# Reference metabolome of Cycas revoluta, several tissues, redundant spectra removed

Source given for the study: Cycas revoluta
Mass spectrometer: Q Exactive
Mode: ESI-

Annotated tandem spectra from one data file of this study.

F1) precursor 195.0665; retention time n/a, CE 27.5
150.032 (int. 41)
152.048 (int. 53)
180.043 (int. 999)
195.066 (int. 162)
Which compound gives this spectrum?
C10H11O4-; most likely C10H12O4 as [M-H]-. No structure assigned. (p = 0.98).
Peaks: 195.066 = C10H11O4- (precursor) | 180.043 = C9H8O4-•
Chance of each structure for C10H12O4 [M-H]-: 0.34 2,4'-dihydroxy-3'-methoxypropiophenone, COc1cc(C(=O)C(C)O)ccc1O | 0.03 beta-Hydroxypropiovanillone, COc1cc(C(=O)CCO)ccc1O | 0.63 none of these

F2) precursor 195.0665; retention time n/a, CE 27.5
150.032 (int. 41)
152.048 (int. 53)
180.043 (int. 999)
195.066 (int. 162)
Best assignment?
C10H11O4-; most likely C10H12O4 as [M-H]-. No structure assigned. (p = 0.98).
Peaks: 195.066 = C10H11O4- (precursor) | 180.043 = C9H8O4-•
Chance of each structure for C10H12O4 [M-H]-: 0.34 2,4'-dihydroxy-3'-methoxypropiophenone, COc1cc(C(=O)C(C)O)ccc1O | 0.03 beta-Hydroxypropiovanillone, COc1cc(C(=O)CCO)ccc1O | 0.63 none of these

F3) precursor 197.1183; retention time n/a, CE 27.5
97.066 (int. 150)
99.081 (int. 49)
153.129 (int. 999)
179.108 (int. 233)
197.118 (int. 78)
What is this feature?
The ion is C11H17O3-. (p = 1.00).
Peaks: 197.118 = C11H17O3- (precursor) | 179.108 = C11H15O2- loss of H2O | 153.129 = C10H17O- loss of CO2 | 99.081 = C6H11O- loss of C5H6O2 | 97.066 = C6H9O- loss of C5H8O2

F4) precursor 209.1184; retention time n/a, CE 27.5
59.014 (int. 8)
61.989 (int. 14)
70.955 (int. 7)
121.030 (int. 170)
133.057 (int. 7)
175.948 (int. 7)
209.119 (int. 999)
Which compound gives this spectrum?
The ion is C12H17O3-. (p = 1.00).
Peaks: 209.119 = C12H17O3- (precursor) | 121.030 = C7H5O2- loss of C5H12O | 59.014 = C2H3O2- loss of C10H14O

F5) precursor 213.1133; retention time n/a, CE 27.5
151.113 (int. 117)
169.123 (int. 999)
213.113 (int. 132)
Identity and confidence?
C11H17O4-; most likely C11H18O4 as [M-H]-. No structure assigned. (p = 1.00).
Peaks: 213.113 = C11H17O4- (precursor) | 169.123 = C10H17O2- loss of CO2 | 151.113 = C10H15O- loss of CH2O3

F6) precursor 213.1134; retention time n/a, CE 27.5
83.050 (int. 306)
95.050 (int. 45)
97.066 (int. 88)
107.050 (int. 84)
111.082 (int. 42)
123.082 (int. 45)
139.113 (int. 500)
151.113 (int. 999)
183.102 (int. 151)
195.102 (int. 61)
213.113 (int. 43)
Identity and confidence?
C11H17O4-; most likely C11H18O4 as [M-H]-. No structure assigned. (p = 0.99).
Peaks: 213.113 = C11H17O4- (precursor) | 195.102 = C11H15O3- loss of H2O | 183.102 = C10H15O3- loss of CH2O | 151.113 = C10H15O- loss of CH2O3 | 139.113 = C9H15O- loss of C2H2O3 | 123.082 = C8H11O- loss of C3H6O3 | 111.082 = C7H11O- loss of C4H6O3 | 107.050 = C7H7O- loss of C4H10O3 | 97.066 = C6H9O- loss of C5H8O3 | 95.050 = C6H7O- loss of C5H10O3 | 83.050 = C5H7O- loss of C6H10O3

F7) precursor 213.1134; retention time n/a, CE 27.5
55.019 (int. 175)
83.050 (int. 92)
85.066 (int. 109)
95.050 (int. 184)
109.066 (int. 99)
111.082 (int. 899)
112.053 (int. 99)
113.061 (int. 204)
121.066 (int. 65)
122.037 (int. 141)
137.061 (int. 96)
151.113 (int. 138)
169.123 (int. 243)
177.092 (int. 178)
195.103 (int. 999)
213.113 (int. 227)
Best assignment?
C11H17O4-; most likely C11H18O4 as [M-H]-. No structure assigned. (p = 0.98).
Peaks: 213.113 = C11H17O4- (precursor) | 195.103 = C11H15O3- loss of H2O | 177.092 = C11H13O2- loss of 2 H2O | 169.123 = C10H17O2- loss of CO2 | 151.113 = C10H15O- loss of CH2O3 | 137.061 = C8H9O2- loss of C3H8O2 | 122.037 = C7H6O2-• | 121.066 = C8H9O- loss of C3H8O3 | 113.061 = C6H9O2- loss of C5H8O2 | 111.082 = C7H11O- loss of C4H6O3 | 109.066 = C7H9O- loss of C4H8O3 | 95.050 = C6H7O- loss of C5H10O3 | 85.066 = C5H9O- loss of C6H8O3 | 83.050 = C5H7O- loss of C6H10O3 | 55.019 = C3H3O- loss of C8H14O3
Chance of each structure for C11H18O4 [M-H]-: 0.07 CCC(O)CCC1(O)OC(=O)C(C)=C1C (in silico) | 0.06 Hexitronic acid, CCC(O)CCCC1=C(O)C(C)OC1=O | 0.87 none of these

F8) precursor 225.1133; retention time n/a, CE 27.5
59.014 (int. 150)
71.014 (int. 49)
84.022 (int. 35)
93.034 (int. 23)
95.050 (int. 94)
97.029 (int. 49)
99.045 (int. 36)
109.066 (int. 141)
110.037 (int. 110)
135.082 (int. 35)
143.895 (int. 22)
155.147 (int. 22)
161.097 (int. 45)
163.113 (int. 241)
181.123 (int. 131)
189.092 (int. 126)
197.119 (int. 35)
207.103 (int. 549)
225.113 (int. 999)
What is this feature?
The ion is C12H17O4-. (p = 1.00).
Peaks: 225.113 = C12H17O4- (precursor) | 207.103 = C12H15O3- loss of H2O | 197.119 = C11H17O3- loss of CO | 189.092 = C12H13O2- loss of 2 H2O | 181.123 = C11H17O2- loss of CO2 | 163.113 = C11H15O- loss of CH2O3 | 161.097 = C11H13O- loss of CH2O2 + H2O | 135.082 = C9H11O- loss of C3H6O3 | 110.037 = C6H6O2-• | 109.066 = C7H9O- loss of C5H8O3 | 99.045 = C5H7O2- loss of C7H10O2 | 97.029 = C5H5O2- loss of C7H12O2 | 95.050 = C6H7O- loss of C6H10O3 | 93.034 = C6H5O- loss of C6H12O3 | 71.014 = C3H3O2- loss of C9H14O2 | 59.014 = C2H3O2- loss of C10H14O2

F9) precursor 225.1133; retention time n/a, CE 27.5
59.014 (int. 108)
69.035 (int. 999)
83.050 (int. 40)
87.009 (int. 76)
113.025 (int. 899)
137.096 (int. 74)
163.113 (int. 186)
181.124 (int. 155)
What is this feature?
C12H17O4-; most likely C12H18O4 as [M-H]-. No structure assigned. (p = 0.98).
Peaks: 181.124 = C11H17O2- loss of CO2 | 163.113 = C11H15O- loss of CH2O3 | 137.096 = C9H13O- loss of C3H4O3 | 113.025 = C5H5O3- loss of C7H12O | 87.009 = C3H3O3- loss of C9H14O | 83.050 = C5H7O- loss of C7H10O3 | 69.035 = C4H5O- loss of C8H12O3 | 59.014 = C2H3O2- loss of C10H14O2

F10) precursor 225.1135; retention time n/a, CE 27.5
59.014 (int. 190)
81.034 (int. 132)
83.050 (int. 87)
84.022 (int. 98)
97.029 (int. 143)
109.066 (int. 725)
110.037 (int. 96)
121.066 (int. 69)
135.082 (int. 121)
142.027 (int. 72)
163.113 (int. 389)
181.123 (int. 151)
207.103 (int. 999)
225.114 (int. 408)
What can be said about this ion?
C12H17O4-; most likely C12H18O4 as [M-H]-. No structure assigned. (p = 0.95).
Peaks: 225.114 = C12H17O4- (precursor) | 207.103 = C12H15O3- loss of H2O | 181.123 = C11H17O2- loss of CO2 | 163.113 = C11H15O- loss of CH2O3 | 135.082 = C9H11O- loss of C3H6O3 | 121.066 = C8H9O- loss of C4H8O3 | 109.066 = C7H9O- loss of C5H8O3 | 97.029 = C5H5O2- loss of C7H12O2 | 83.050 = C5H7O- loss of C7H10O3 | 81.034 = C5H5O- loss of C7H12O3 | 59.014 = C2H3O2- loss of C10H14O2
Chance of each structure for C12H18O4 [M-H]-: 0.16 7-(2-hydroxy-5-oxocyclopenten-1-yl)heptanoic acid, O=C(O)CCCCCCC1=C(O)CCC1=O | 0.07 6-(2-formyl-5-oxocyclopentyl)hexanoic acid, O=CC1CCC(=O)C1CCCCCC(=O)O | 0.03 7-(4-hydroxy-5-oxocyclopenten-1-yl)heptanoic acid, O=C(O)CCCCCCC1=CCC(O)C1=O | 0.74 none of these

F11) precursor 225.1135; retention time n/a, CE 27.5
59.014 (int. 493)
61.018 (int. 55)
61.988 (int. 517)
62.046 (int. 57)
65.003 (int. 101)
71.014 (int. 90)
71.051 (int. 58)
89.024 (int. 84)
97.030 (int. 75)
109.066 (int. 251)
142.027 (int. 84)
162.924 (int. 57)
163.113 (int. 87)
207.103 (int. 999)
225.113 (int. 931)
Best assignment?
The ion is C12H17O4-. (p = 1.00).
Peaks: 225.113 = C12H17O4- (precursor) | 207.103 = C12H15O3- loss of H2O | 163.113 = C11H15O- loss of CH2O3 | 109.066 = C7H9O- loss of C5H8O3 | 97.030 = C5H5O2- loss of C7H12O2 | 89.024 = C3H5O3- loss of C9H12O | 71.051 = C4H7O- loss of C8H10O3 | 71.014 = C3H3O2- loss of C9H14O2 | 65.003 = C4HO- loss of C8H16O3 | 59.014 = C2H3O2- loss of C10H14O2

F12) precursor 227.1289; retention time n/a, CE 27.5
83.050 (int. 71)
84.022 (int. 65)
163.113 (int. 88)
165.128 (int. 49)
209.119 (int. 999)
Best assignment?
The ion is C12H19O4-. (p = 1.00).
Peaks: 209.119 = C12H17O3- loss of H2O | 165.128 = C11H17O- loss of CH2O3 | 163.113 = C11H15O- loss of CH2O2 + H2O | 83.050 = C5H7O- loss of C7H12O3

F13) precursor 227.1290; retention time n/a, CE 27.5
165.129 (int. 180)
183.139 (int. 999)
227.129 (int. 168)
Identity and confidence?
The ion is C12H19O4-. Likely class: Fatty Acyls. (p = 1.00).
Peaks: 227.129 = C12H19O4- (precursor) | 183.139 = C11H19O2- loss of CO2 | 165.129 = C11H17O- loss of CH2O3

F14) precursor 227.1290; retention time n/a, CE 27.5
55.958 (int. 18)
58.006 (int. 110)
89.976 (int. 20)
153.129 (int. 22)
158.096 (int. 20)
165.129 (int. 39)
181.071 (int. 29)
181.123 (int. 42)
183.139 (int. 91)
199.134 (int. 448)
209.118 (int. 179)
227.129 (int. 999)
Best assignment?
The ion is C12H19O4-. (p = 1.00).
Peaks: 227.129 = C12H19O4- (precursor) | 209.118 = C12H17O3- loss of H2O | 199.134 = C11H19O3- loss of CO | 183.139 = C11H19O2- loss of CO2 | 181.123 = C11H17O2- loss of CH2O2 | 165.129 = C11H17O- loss of CH2O3 | 153.129 = C10H17O- loss of C2H2O3

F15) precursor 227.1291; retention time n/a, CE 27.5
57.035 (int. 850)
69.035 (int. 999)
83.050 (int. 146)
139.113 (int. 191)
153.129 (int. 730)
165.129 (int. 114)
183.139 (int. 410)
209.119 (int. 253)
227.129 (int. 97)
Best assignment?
The ion is C12H19O4-. (p = 1.00).
Peaks: 227.129 = C12H19O4- (precursor) | 209.119 = C12H17O3- loss of H2O | 183.139 = C11H19O2- loss of CO2 | 165.129 = C11H17O- loss of CH2O3 | 153.129 = C10H17O- loss of C2H2O3 | 139.113 = C9H15O- loss of C3H4O3 | 83.050 = C5H7O- loss of C7H12O3 | 69.035 = C4H5O- loss of C8H14O3 | 57.035 = C3H5O- loss of C9H14O3

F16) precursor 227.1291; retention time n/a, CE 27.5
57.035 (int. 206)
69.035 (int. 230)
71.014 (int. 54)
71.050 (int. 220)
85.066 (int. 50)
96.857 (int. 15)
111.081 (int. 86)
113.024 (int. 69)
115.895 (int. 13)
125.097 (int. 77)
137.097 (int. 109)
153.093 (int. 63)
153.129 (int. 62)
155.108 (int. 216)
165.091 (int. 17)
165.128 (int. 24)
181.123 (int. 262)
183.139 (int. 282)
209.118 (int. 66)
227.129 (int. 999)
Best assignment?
The ion is C12H19O4-. (p = 1.00).
Peaks: 227.129 = C12H19O4- (precursor) | 209.118 = C12H17O3- loss of H2O | 183.139 = C11H19O2- loss of CO2 | 181.123 = C11H17O2- loss of CH2O2 | 165.128 = C11H17O- loss of CH2O3 | 165.091 = C10H13O2- loss of C2H6O2 | 155.108 = C9H15O2- loss of C3H4O2 | 153.129 = C10H17O- loss of C2H2O3 | 153.093 = C9H13O2- loss of C3H6O2 | 137.097 = C9H13O- loss of C3H6O3 | 125.097 = C8H13O- loss of C4H6O3 | 113.024 = C5H5O3- loss of C7H14O | 111.081 = C7H11O- loss of C5H8O3 | 85.066 = C5H9O- loss of C7H10O3 | 71.050 = C4H7O- loss of C8H12O3 | 71.014 = C3H3O2- loss of C9H16O2 | 69.035 = C4H5O- loss of C8H14O3 | 57.035 = C3H5O- loss of C9H14O3

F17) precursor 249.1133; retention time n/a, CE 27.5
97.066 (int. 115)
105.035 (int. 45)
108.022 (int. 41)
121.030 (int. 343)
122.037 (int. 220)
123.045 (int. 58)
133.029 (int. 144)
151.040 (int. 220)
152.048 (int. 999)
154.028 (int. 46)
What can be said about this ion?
The ion is C14H17O4-. (p = 0.99).
Peaks: 152.048 = C8H8O3-• | 151.040 = C8H7O3- loss of C6H10O | 133.029 = C8H5O2- loss of C6H12O2 | 123.045 = C7H7O2- loss of C7H10O2 | 122.037 = C7H6O2-• | 121.030 = C7H5O2- loss of C7H12O2 | 105.035 = C7H5O- loss of C7H12O3 | 97.066 = C6H9O- loss of C8H8O3

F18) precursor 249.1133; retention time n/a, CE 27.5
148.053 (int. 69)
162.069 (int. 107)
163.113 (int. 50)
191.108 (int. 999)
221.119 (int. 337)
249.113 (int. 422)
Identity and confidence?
The ion is C14H17O4-. (p = 1.00).
Peaks: 249.113 = C14H17O4- (precursor) | 221.119 = C13H17O3- loss of CO | 191.108 = C12H15O2- loss of C2H2O2 | 163.113 = C11H15O- loss of C3H2O3 | 162.069 = C10H10O2-•

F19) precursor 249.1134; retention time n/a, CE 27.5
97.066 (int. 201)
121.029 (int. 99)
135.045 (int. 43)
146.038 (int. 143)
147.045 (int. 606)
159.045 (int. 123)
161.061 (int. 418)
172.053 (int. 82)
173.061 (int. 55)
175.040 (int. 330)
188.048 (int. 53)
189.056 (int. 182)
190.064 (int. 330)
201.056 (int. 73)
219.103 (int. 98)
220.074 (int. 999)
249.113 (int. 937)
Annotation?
The ion is C14H17O4-. (p = 1.00).
Peaks: 249.113 = C14H17O4- (precursor) | 220.074 = C12H12O4-• | 219.103 = C13H15O3- loss of CH2O | 201.056 = C12H9O3- loss of C2H8O | 190.064 = C11H10O3-• | 189.056 = C11H9O3- loss of C3H8O | 175.040 = C10H7O3- loss of C4H10O | 173.061 = C11H9O2- loss of C3H8O2 | 161.061 = C10H9O2- loss of C4H8O2 | 159.045 = C10H7O2- loss of C4H10O2 | 147.045 = C9H7O2- loss of C5H10O2 | 146.038 = C9H6O2-• | 135.045 = C8H7O2- loss of C6H10O2 | 121.029 = C7H5O2- loss of C7H12O2 | 97.066 = C6H9O- loss of C8H8O3

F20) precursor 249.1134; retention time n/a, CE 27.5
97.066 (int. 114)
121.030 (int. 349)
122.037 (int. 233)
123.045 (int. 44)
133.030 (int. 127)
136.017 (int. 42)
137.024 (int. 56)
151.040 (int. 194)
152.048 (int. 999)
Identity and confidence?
The ion is C14H17O4-. (p = 0.99).
Peaks: 152.048 = C8H8O3-• | 151.040 = C8H7O3- loss of C6H10O | 137.024 = C7H5O3- loss of C7H12O | 133.030 = C8H5O2- loss of C6H12O2 | 123.045 = C7H7O2- loss of C7H10O2 | 122.037 = C7H6O2-• | 121.030 = C7H5O2- loss of C7H12O2 | 97.066 = C6H9O- loss of C8H8O3

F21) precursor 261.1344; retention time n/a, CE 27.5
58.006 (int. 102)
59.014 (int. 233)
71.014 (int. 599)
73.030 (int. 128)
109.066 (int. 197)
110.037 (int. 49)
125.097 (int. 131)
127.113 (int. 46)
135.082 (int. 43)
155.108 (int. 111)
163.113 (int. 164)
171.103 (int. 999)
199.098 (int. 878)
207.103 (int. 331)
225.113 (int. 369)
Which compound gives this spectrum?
C12H21O6-; most likely C12H22O6 as [M-H]-. No structure assigned. (p = 0.98).
Peaks: 225.113 = C12H17O4- loss of 2 H2O | 207.103 = C12H15O3- loss of 3 H2O | 199.098 = C10H15O4- loss of C2H6O2 | 171.103 = C9H15O3- loss of C3H6O3 | 163.113 = C11H15O- loss of CH6O5 | 155.108 = C9H15O2- loss of C3H6O4 | 135.082 = C9H11O- loss of C3H10O5 | 127.113 = C8H15O- loss of C4H6O5 | 125.097 = C8H13O- loss of C4H8O5 | 109.066 = C7H9O- loss of C5H12O5 | 73.030 = C3H5O2- loss of C9H16O4 | 71.014 = C3H3O2- loss of C9H18O4 | 59.014 = C2H3O2-

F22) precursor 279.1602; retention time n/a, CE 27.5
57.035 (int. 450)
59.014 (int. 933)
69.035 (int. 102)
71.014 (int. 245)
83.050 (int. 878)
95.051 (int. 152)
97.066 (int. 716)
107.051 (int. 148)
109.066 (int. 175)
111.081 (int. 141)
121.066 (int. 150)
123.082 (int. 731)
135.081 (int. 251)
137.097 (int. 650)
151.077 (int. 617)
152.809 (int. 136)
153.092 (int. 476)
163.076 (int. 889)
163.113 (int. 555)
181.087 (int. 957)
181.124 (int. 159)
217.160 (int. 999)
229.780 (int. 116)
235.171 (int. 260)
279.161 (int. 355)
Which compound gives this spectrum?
C16H23O4-; most likely C16H24O4 as [M-H]-. No structure assigned. (p = 0.98).
Peaks: 279.161 = C16H23O4- (precursor) | 235.171 = C15H23O2- loss of CO2 | 217.160 = C15H21O- loss of CH2O3 | 181.124 = C11H17O2- loss of C5H6O2 | 181.087 = C10H13O3- loss of C6H10O | 163.113 = C11H15O- loss of C5H8O3 | 163.076 = C10H11O2- loss of C6H12O2 | 153.092 = C9H13O2- loss of C7H10O2 | 151.077 = C9H11O2- loss of C7H12O2 | 137.097 = C9H13O- loss of C7H10O3 | 135.081 = C9H11O- loss of C7H12O3 | 123.082 = C8H11O- loss of C8H12O3 | 121.066 = C8H9O- loss of C8H14O3 | 111.081 = C7H11O- loss of C9H12O3 | 109.066 = C7H9O- loss of C9H14O3 | 107.051 = C7H7O- loss of C9H16O3 | 97.066 = C6H9O- loss of C10H14O3 | 95.051 = C6H7O- loss of C10H16O3 | 83.050 = C5H7O- loss of C11H16O3 | 71.014 = C3H3O2- | 69.035 = C4H5O- | 59.014 = C2H3O2- | 57.035 = C3H5O-
